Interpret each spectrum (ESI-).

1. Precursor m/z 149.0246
#1 92.027 [6]
#2 93.035 [5] = C6H5O- loss of C2O2
#3 108.022 [6]
#4 121.030 [100] = C7H5O2- loss of CO
#5 122.033 [6]
#6 134.038 [47]
#7 149.025 [21] = C8H5O3- (precursor)
Annotation: Ion formula C8H5O3-; adduct and structure open. Collision energy 27.5.

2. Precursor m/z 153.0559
#1 69.035 [26] = C4H5O- loss of C4H4O2
#2 80.027 [9]
#3 81.035 [13] = C5H5O- loss of C3H4O2
#4 83.050 [16] = C5H7O- loss of C3H2O2
#5 95.050 [16] = C6H7O- loss of C2H2O2
#6 97.029 [9] = C5H5O2- loss of C3H4O
#7 97.066 [31] = C6H9O- loss of C2O2
#8 107.050 [40] = C7H7O- loss of CH2O2
#9 108.022 [29] = C6H4O2-•
#10 109.030 [98] = C6H5O2- loss of C2H4O
#11 109.066 [9] = C7H9O- loss of CO2
#12 110.001 [12]
#13 110.038 [16] = C6H6O2-•
#14 123.009 [70]
#15 123.045 [52] = C7H7O2- loss of CH2O
#16 124.017 [9]
#17 124.053 [17] = C7H8O2-•
#18 125.025 [10] = C6H5O3- loss of C2H4
#19 125.061 [100] = C7H9O2- loss of CO
#20 135.045 [27] = C8H7O2- loss of H2O
#21 138.032 [58] = C7H6O3-•
#22 153.056 [76] = C8H9O3- (precursor)
Annotation: Ion formula C8H9O3-; adduct and structure open. Collision energy 27.5.

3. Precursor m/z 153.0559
#1 95.014 [10] = C5H3O2- loss of C3H6O
#2 110.001 [6]
#3 123.009 [100]
#4 124.012 [4]
#5 138.032 [63] = C7H6O3-•
Annotation: Ion formula C8H9O3-; adduct and structure open. Collision energy 27.5.

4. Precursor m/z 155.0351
#1 68.998 [94] = C3HO2- loss of C4H6O2
#2 69.035 [11] = C4H5O- loss of C3H2O3
#3 71.050 [19] = C4H7O- loss of C3O3
#4 81.035 [39] = C5H5O- loss of C2H2O3
#5 83.050 [16] = C5H7O- loss of C2O3
#6 84.022 [5]
#7 85.030 [10] = C4H5O2- loss of C3H2O2
#8 93.035 [14] = C6H5O- loss of CH2O3
#9 97.030 [8] = C5H5O2- loss of C2H2O2
#10 99.045 [100] = C5H7O2- loss of C2O2
#11 109.030 [11] = C6H5O2- loss of CH2O2
#12 111.045 [12] = C6H7O2- loss of CO2
#13 112.017 [4]
#14 127.040 [52] = C6H7O3- loss of CO
#15 137.025 [4] = C7H5O3- loss of H2O
#16 140.012 [10]
#17 155.035 [25] = C7H7O4- (precursor)
Annotation: Ion formula C7H7O4-; adduct and structure open. Collision energy 27.5.

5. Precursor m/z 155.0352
#1 55.019 [6] = C3H3O- loss of C4H4O3
#2 68.998 [96] = C3HO2- loss of C4H6O2
#3 69.035 [10] = C4H5O- loss of C3H2O3
#4 71.014 [4] = C3H3O2- loss of C4H4O2
#5 71.050 [17] = C4H7O- loss of C3O3
#6 81.035 [40] = C5H5O- loss of C2H2O3
#7 83.050 [16] = C5H7O- loss of C2O3
#8 84.022 [7]
#9 85.030 [11] = C4H5O2- loss of C3H2O2
#10 93.035 [18] = C6H5O- loss of CH2O3
#11 97.030 [6] = C5H5O2- loss of C2H2O2
#12 99.045 [100] = C5H7O2- loss of C2O2
#13 109.030 [9] = C6H5O2- loss of CH2O2
#14 111.045 [12] = C6H7O2- loss of CO2
#15 112.017 [5]
#16 114.056 [5]
#17 125.025 [5] = C6H5O3- loss of CH2O
#18 127.040 [54] = C6H7O3- loss of CO
#19 140.012 [10] = C6H4O4-•
#20 155.035 [23] = C7H7O4- (precursor)
Annotation: Ion formula C7H7O4-; adduct and structure open. Collision energy 27.5.

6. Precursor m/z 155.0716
#1 58.006 [15]
#2 59.014 [94] = C2H3O2- loss of C6H8O
#3 68.998 [56] = C3HO2- loss of C5H10O
#4 71.014 [17] = C3H3O2- loss of C5H8O
#5 71.050 [13] = C4H7O- loss of C4H4O2
#6 81.035 [24] = C5H5O- loss of C3H6O2
#7 83.050 [31] = C5H7O- loss of C3H4O2
#8 84.022 [21]
#9 85.029 [10] = C4H5O2- loss of C4H6O
#10 86.001 [23]
#11 93.035 [11] = C6H5O- loss of C2H6O2
#12 95.050 [60] = C6H7O- loss of C2H4O2
#13 97.066 [25] = C6H9O- loss of C2H2O2
#14 99.045 [56] = C5H7O2- loss of C3H4O
#15 99.082 [65] = C6H11O- loss of C2O2
#16 107.050 [100] = C7H7O- loss of CH4O2
#17 112.017 [10] = C5H4O3-•
#18 113.061 [24] = C6H9O2- loss of C2H2O
#19 125.061 [38] = C7H9O2- loss of CH2O
#20 127.040 [30] = C6H7O3- loss of C2H4
#21 127.077 [45] = C7H11O2- loss of CO
#22 155.071 [26] = C8H11O3- (precursor)
Annotation: Ion formula C8H11O3-; adduct and structure open. Collision energy 27.5.

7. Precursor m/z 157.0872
#1 59.014 [27] = C2H3O2- loss of C6H10O
#2 67.055 [5] = C5H7- loss of C3H6O3
#3 69.058 [9]
#4 71.014 [18] = C3H3O2- loss of C5H10O
#5 109.066 [9] = C7H9O- loss of CH4O2
#6 111.082 [6] = C7H11O- loss of CH2O2
#7 127.004 [3]
#8 127.077 [57] = C7H11O2- loss of CH2O
#9 139.077 [37] = C8H11O2- loss of H2O
#10 157.087 [100] = C8H13O3- (precursor)
Annotation: Ion formula C8H13O3-; adduct and structure open. Collision energy 27.5.

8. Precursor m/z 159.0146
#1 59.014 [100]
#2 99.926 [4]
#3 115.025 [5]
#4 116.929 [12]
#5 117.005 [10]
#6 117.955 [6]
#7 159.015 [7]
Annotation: Unknown. Collision energy 27.5.

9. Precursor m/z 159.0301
#1 55.019 [5] = C3H3O- loss of C3H4O4
#2 57.035 [6] = C3H5O- loss of C3H2O4
#3 59.014 [13] = C2H3O2- loss of C4H4O3
#4 68.998 [8] = C3HO2- loss of C3H6O3
#5 71.014 [16] = C3H3O2- loss of C3H4O3
#6 72.993 [5]
#7 73.030 [100] = C3H5O2- loss of C3H2O3
#8 83.014 [13] = C4H3O2- loss of C2H4O3
#9 85.030 [11] = C4H5O2- loss of C2H2O3
#10 87.009 [41] = C3H3O3- loss of C3H4O2
#11 99.009 [11] = C4H3O3- loss of C2H4O2
#12 101.025 [33] = C4H5O3- loss of C2H2O2
#13 111.009 [42] = C5H3O3- loss of CH4O2
#14 113.025 [21] = C5H5O3- loss of CH2O2
#15 129.020 [37] = C5H5O4- loss of CH2O
#16 159.030 [61] = C6H7O5- (precursor)
Annotation: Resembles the [M-H]- spectrum of 1,6-anhydro-b-glucose (OC1C2COC(O2)C(O)C1O, m/z 161.0455); the precursor differs by -H2. 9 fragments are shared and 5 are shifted. That gives C6H8O5 ([M-H]-). Treat the relationship as a lead only. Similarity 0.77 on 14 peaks. Collision energy 27.5.

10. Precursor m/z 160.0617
#1 57.035 [7] = C3H5O- loss of C3H5NO3
#2 59.014 [8] = C2H3O2- loss of C4H7NO2
#3 71.014 [6] = C3H3O2- loss of C3H7NO2
#4 71.050 [5] = C4H7O- loss of C2H3NO3
#5 84.046 [23] = C4H6NO- loss of C2H4O3
#6 85.030 [4] = C4H5O2- loss of C2H5NO2
#7 88.040 [100] = C3H6NO2- loss of C3H4O2
#8 98.061 [9] = C5H8NO- loss of CH2O3
#9 99.045 [5] = C5H7O2- loss of CH3NO2
#10 101.024 [7] = C4H5O3- loss of C2H5NO
#11 118.051 [5] = C4H8NO3- loss of C2H2O
#12 130.051 [18] = C5H8NO3- loss of CH2O
#13 160.062 [13] = C6H10NO4- (precursor)
Annotation: Ion formula C6H10NO4-; adduct and structure open. Collision energy 27.5.

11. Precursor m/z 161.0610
#1 57.034 [1] = C3H5O- loss of C7H4O
#2 59.014 [8] = C2H3O2- loss of C8H6
#3 71.014 [6] = C3H3O2- loss of C7H6
#4 71.050 [5]
#5 73.030 [7] = C3H5O2- loss of C7H4
#6 83.014 [2] = C4H3O2- loss of C6H6
#7 85.030 [7] = C4H5O2- loss of C6H4
#8 87.009 [1]
#9 87.045 [2]
#10 99.045 [5]
#11 113.025 [1]
#12 115.040 [2]
#13 116.929 [3]
#14 117.035 [3] = C8H5O- loss of C2H4O
#15 117.056 [8]
#16 118.030 [2]
#17 119.050 [1] = C8H7O- loss of C2H2O
#18 131.035 [3]
#19 133.030 [1] = C8H5O2- loss of C2H4
#20 133.066 [7] = C9H9O- loss of CO
#21 146.038 [2] = C9H6O2-•
#22 161.061 [100] = C10H9O2- (precursor)
Annotation: C10H9O2-; most likely C10H10O2 as [M-H]-. No structure assigned. Collision energy 27.5.

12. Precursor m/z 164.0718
#1 72.009 [49] = C2H2NO2- loss of C7H8
#2 91.055 [6] = C7H7- (*Cc1ccccc1)
#3 103.056 [7] = C8H7- loss of CH3NO2
#4 147.045 [100] = C9H7O2- loss of NH3
#5 148.048 [6]
#6 164.072 [41] = C9H10NO2- (precursor)
Annotation: [M-H]- of C9H11NO2: Phenylalanine, NC(Cc1ccccc1)C(=O)O. Class: Carboxylic acids and derivatives. Collision energy 27.5.
Chance of each structure for C9H11NO2 [M-H]-: Phenylalanine, NC(Cc1ccccc1)C(=O)O (97%); not listed (3%)

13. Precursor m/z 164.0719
#1 59.014 [1] = C2H3O2- loss of C7H7N
#2 80.051 [3] = C5H6N- loss of C4H4O2
#3 81.071 [2] = C6H9- loss of C3HNO2
#4 93.035 [1] = C6H5O- loss of C3H5NO
#5 108.082 [2] = C7H10N- loss of C2O2
#6 109.030 [1] = C6H5O2- loss of C3H5N
#7 120.045 [2] = C7H6NO- loss of C2H4O
#8 120.054 [1]
#9 121.030 [9] = C7H5O2- loss of C2H5N
#10 121.054 [14] = C7H7NO-•
#11 136.041 [2] = C7H6NO2- loss of C2H4
#12 136.077 [18] = C8H10NO- loss of CO
#13 137.025 [2]
#14 137.048 [2] = C7H7NO2-•
#15 137.061 [1] = C8H9O2- loss of HCN
#16 137.080 [1]
#17 149.048 [10] = C8H7NO2-•
#18 153.044 [1]
#19 164.072 [100] = C9H10NO2- (precursor)
Annotation: C9H10NO2-; most likely C9H11NO2 as [M-H]-. No structure assigned. Collision energy 27.5.

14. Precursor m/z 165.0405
#1 59.014 [11] = C2H3O2- loss of C3H6O4
#2 71.014 [7] = C3H3O2- loss of C2H6O4
#3 75.009 [54] = C2H3O3- loss of C3H6O3
#4 87.009 [100] = C3H3O3- loss of C2H6O3
#5 99.009 [21] = C4H3O3- loss of CH6O3
#6 105.019 [72] = C3H5O4- loss of C2H4O2
#7 117.019 [5] = C4H5O4- loss of CH4O2
#8 129.020 [5] = C5H5O4- loss of 2 H2O
#9 147.030 [11] = C5H7O5- loss of H2O
#10 165.041 [58] = C5H9O6- (precursor)
Annotation: Ion formula C5H9O6-; adduct and structure open. Class: Organooxygen compounds. Collision energy 27.5.

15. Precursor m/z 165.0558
#1 121.030 [6] = C7H5O2- loss of C2H4O
#2 122.038 [100] = C7H6O2-•
#3 150.032 [13] = C8H6O3-•
#4 165.056 [49] = C9H9O3- (precursor)
Annotation: Ion formula C9H9O3-; adduct and structure open. Collision energy 27.5.

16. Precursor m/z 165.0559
#1 71.014 [20] = C3H3O2- loss of C6H6O
#2 91.055 [5] = C7H7- loss of C2H2O3
#3 93.035 [20] = C6H5O- loss of C3H4O2
#4 107.051 [4] = C7H7O- loss of C2H2O2
#5 119.050 [57] = C8H7O- loss of CH2O2
#6 121.030 [100] = C7H5O2- loss of C2H4O
#7 122.038 [32] = C7H6O2-•
#8 137.061 [34] = C8H9O2- loss of CO
#9 165.056 [27] = C9H9O3- (precursor)
Annotation: Ion formula C9H9O3-; adduct and structure open. Collision energy 27.5.

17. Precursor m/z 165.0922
#1 59.014 [8] = C2H3O2- loss of C8H10
#2 77.040 [6] = C6H5- loss of C4H8O2
#3 81.035 [5] = C5H5O- loss of C5H8O
#4 93.035 [7] = C6H5O- loss of C4H8O
#5 107.051 [4] = C7H7O- loss of C3H6O
#6 108.022 [5]
#7 109.030 [4] = C6H5O2- loss of C4H8
#8 109.066 [12] = C7H9O- loss of C3H4O
#9 119.050 [6] = C8H7O- loss of C2H6O
#10 121.030 [100] = C7H5O2- loss of C3H8
#11 121.066 [5] = C8H9O- loss of C2H4O
#12 122.037 [5]
#13 135.046 [5] = C8H7O2- loss of C2H6
#14 137.025 [26]
#15 137.061 [6] = C8H9O2- loss of C2H4
#16 149.010 [6]
#17 165.092 [98] = C10H13O2- (precursor)
Annotation: Ion formula C10H13O2-; adduct and structure open. Collision energy 27.5.

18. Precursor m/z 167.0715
#1 69.035 [42] = C4H5O- loss of C5H6O2
#2 83.050 [12] = C5H7O- loss of C4H4O2
#3 93.035 [10] = C6H5O- loss of C3H6O2
#4 95.014 [23] = C5H3O2- loss of C4H8O
#5 95.050 [14] = C6H7O- loss of C3H4O2
#6 97.029 [15] = C5H5O2- loss of C4H6O
#7 107.050 [16] = C7H7O- loss of C2H4O2
#8 108.022 [40] = C6H4O2-•
#9 109.066 [31] = C7H9O- loss of C2H2O2
#10 110.038 [18] = C6H6O2-•
#11 111.082 [88] = C7H11O- loss of C2O2
#12 121.066 [37] = C8H9O- loss of CH2O2
#13 123.009 [13]
#14 123.045 [33] = C7H7O2- loss of C2H4O
#15 123.082 [17] = C8H11O- loss of CO2
#16 124.017 [40] = C6H4O3-•
#17 134.037 [9]
#18 139.077 [95] = C8H11O2- loss of CO
#19 149.061 [99] = C9H9O2- loss of H2O
#20 152.012 [66]
#21 153.007 [12]
#22 167.072 [100] = C9H11O3- (precursor)
Annotation: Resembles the [M-H]- spectrum of Terrein (CC=CC1=CC(=O)C(O)C1O, m/z 153.0557); the precursor differs by +CH2. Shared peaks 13, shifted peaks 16. Likely C9H12O3, observed as [M-H]-. The link is tentative. Collision energy 27.5.

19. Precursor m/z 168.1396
#1 58.030 [100] = C2H4NO- loss of C8H14
#2 125.025 [10]
#3 132.868 [8]
#4 153.007 [13]
#5 168.138 [7] = C10H18NO- (precursor)
Annotation: C10H18NO-; most likely C10H19NO as [M-H]-. No structure assigned. Collision energy 27.5.

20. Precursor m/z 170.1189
#1 72.046 [28] = C3H6NO- loss of C6H10O
#2 127.077 [6] = C7H11O2- loss of C2H5N
#3 140.108 [4] = C8H14NO- loss of CH2O
#4 142.124 [100] = C8H16NO- loss of CO
#5 143.127 [5]
#6 168.103 [18]
#7 170.119 [12] = C9H16NO2- (precursor)
Annotation: C9H16NO2-; most likely C9H17NO2 as [M-H]-. No structure assigned. Collision energy 27.5.

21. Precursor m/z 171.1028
#1 51.016 [1]
#2 59.014 [3] = C2H3O2- loss of C7H12O
#3 61.988 [2]
#4 68.998 [2] = C3HO2- loss of C6H14O
#5 88.988 [1]
#6 89.025 [1] = C3H5O3- loss of C6H10
#7 97.066 [1] = C6H9O- loss of C3H6O2
#8 99.009 [4] = C4H3O3- loss of C5H12
#9 99.082 [1] = C6H11O- loss of C3H4O2
#10 99.926 [2]
#11 107.061 [1]
#12 117.004 [1]
#13 125.097 [4] = C8H13O- loss of CH2O2
#14 127.077 [5] = C7H11O2- loss of C2H4O
#15 127.113 [8] = C8H15O- loss of CO2
#16 128.901 [1]
#17 130.087 [2]
#18 134.865 [3]
#19 136.863 [3]
#20 144.046 [1]
#21 153.092 [3] = C9H13O2- loss of H2O
#22 171.103 [100] = C9H15O3- (precursor)
Annotation: Ion formula C9H15O3-; adduct and structure open. Collision energy 27.5.

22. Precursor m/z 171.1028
#1 58.086 [1]
#2 59.014 [2] = C2H3O2- loss of C7H12O
#3 61.988 [1]
#4 65.003 [1] = C4HO- loss of C5H14O2
#5 68.998 [2] = C3HO2- loss of C6H14O
#6 81.046 [1]
#7 89.024 [1] = C3H5O3- loss of C6H10
#8 99.009 [3] = C4H3O3- loss of C5H12
#9 99.082 [1] = C6H11O- loss of C3H4O2
#10 99.926 [2]
#11 109.029 [1] = C6H5O2- loss of C3H10O
#12 109.066 [1] = C7H9O- loss of C2H6O2
#13 125.097 [3] = C8H13O- loss of CH2O2
#14 127.077 [4] = C7H11O2- loss of C2H4O
#15 127.113 [8] = C8H15O- loss of CO2
#16 130.087 [1]
#17 134.866 [1]
#18 136.863 [1]
#19 143.001 [1]
#20 145.030 [1]
#21 153.092 [1] = C9H13O2- loss of H2O
#22 171.103 [100] = C9H15O3- (precursor)
Annotation: Ion formula C9H15O3-; adduct and structure open. Collision energy 27.5.

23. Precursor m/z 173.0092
#1 57.035 [6] = C3H5O- loss of C3O5
#2 67.019 [10] = C4H3O- loss of C2H2O5
#3 71.014 [5] = C3H3O2- loss of C3H2O4
#4 85.030 [12] = C4H5O2- loss of C2O4
#5 111.009 [100] = C5H3O3- loss of CH2O3
#6 131.083 [7]
Annotation: Ion formula C6H5O6-; adduct and structure open. Collision energy 27.5.

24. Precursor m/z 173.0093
#1 55.019 [7] = C3H3O- loss of C3H2O5
#2 57.034 [5] = C3H5O- loss of C3O5
#3 58.030 [7]
#4 59.014 [7] = C2H3O2- acetate or sugar cross-ring ion
#5 68.998 [4] = C3HO2- loss of C3H4O4
#6 71.014 [100] = C3H3O2- loss of C3H2O4
#7 72.993 [5] = C2HO3- loss of C4H4O3
#8 73.030 [6] = C3H5O2- loss of C3O4
#9 83.014 [9] = C4H3O2- loss of C2H2O4
#10 85.030 [10] = C4H5O2- loss of C2O4
#11 87.009 [5] = C3H3O3- loss of C3H2O3
#12 96.993 [6] = C4HO3- loss of C2H4O3
#13 99.009 [37] = C4H3O3- loss of C2H2O3
#14 100.077 [7]
#15 111.009 [23] = C5H3O3- loss of CH2O3
#16 112.988 [21] = C4HO4- (*C1OC(=O)C(=O)C1=O)
#17 115.004 [5] = C4H3O4- loss of C2H2O2
#18 124.988 [35]
#19 128.072 [15]
#20 142.999 [80] = C5H3O5- loss of CH2O
#21 173.009 [12] = C6H5O6- (precursor)
Annotation: Dehydroascorbic acid, C6H6O6, [M-H]-, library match (level 2). SMILES O=C1OC(C(O)CO)C(=O)C1=O No standard was run, so an isomer is possible. (Organoheterocyclic compounds > Lactones). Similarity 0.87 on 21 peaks. Collision energy 27.5.

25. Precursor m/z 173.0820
#1 59.014 [95] = C2H3O2- loss of C6H10O2
#2 67.019 [5] = C4H3O- loss of C4H10O3
#3 72.993 [8] = C2HO3- loss of C6H12O
#4 75.009 [9] = C2H3O3- loss of C6H10O
#5 85.066 [27] = C5H9O- loss of C3H4O3
#6 93.035 [17] = C6H5O- loss of C2H8O3
#7 111.009 [9] = C5H3O3- loss of C3H10O
#8 111.082 [16] = C7H11O- loss of CH2O3
#9 113.061 [14] = C6H9O2- loss of C2H4O2
#10 131.072 [100] = C6H11O3- loss of C2H2O
#11 173.082 [11] = C8H13O4- (precursor)
Annotation: Ion formula C8H13O4-; adduct and structure open. Collision energy 27.5.

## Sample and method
Organism listed for the study: Leonurus japonicus
Instrument: Q Exactive
Study: Reference metabolome of Leonurus japonicus, several tissues, redundant spectra removed
